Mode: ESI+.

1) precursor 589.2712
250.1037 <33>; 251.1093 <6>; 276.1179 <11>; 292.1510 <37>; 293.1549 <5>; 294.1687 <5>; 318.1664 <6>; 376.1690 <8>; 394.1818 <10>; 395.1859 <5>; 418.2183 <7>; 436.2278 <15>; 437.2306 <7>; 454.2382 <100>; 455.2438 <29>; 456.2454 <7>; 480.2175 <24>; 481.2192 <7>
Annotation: C34H38FN2O6+; most likely C34H37FN2O6 as [M+H]+. No structure assigned. Retention time: 6.1 min.
Assigned peaks: 480.2175: C31H30NO4+; 318.1664: C22H21FN+; 294.1687: C20H21FN+; 292.1510: C20H19FN+; 250.1037: C17H13FN+
Possible structures for C34H37FN2O6 [M+H]+ (probability): COC(=O)CC(O)CC(O)CCn1c(-c2ccc(F)cc2)c(-c2ccccc2)c(C(=O)Nc2ccc(O)cc2)c1C(C)C (in silico), p=6%; COC(=O)CC(O)CC(O)CCn1c(-c2ccc(F)cc2)c(-c2ccccc2)c(C(=O)Nc2ccccc2O)c1C(C)C (in silico), p=6%; none of these, p=88%

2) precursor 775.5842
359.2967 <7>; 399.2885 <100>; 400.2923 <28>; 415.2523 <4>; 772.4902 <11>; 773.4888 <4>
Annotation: Composition C48H80NaO6+; not identified further. Likely class: Steroids and steroid derivatives. Retention time: 6.9 min.
Assigned peaks: 415.2523: C25H35O5+; 399.2885: C24H40NaO3+

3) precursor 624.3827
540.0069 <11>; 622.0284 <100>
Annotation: No annotation. Retention time: 7.2 min.

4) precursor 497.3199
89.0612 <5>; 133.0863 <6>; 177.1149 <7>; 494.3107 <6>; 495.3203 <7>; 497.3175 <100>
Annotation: Unassigned. Retention time: 7.3 min.

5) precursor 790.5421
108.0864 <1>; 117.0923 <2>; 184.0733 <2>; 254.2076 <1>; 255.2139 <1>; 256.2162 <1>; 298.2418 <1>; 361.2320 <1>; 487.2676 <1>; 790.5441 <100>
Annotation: Tentative composition C45H77NO8P+. Retention time: 9.0 min.
Assigned peaks: 790.5441: precursor; 487.2676: C28H40O5P+; 298.2418: C17H32NO3+; 255.2139: C19H27+; 184.0733: C9H12O4+•; 117.0923: C6H13O2+

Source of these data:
Organism: Homo sapiens
Acquired on: maXis
Preparation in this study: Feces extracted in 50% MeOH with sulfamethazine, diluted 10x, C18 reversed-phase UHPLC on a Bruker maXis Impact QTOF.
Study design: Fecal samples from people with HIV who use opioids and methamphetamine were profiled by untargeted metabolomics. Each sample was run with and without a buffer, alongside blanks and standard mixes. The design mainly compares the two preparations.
Extract: 50% methanol
Clinical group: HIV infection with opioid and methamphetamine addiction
Material: feces
Method: C18 RP-UHPLC, Bruker maXis Impact
Treatment: with buffer
Data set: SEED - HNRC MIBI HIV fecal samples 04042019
Keywords: CMI, SEED, HIV, fecal, Human
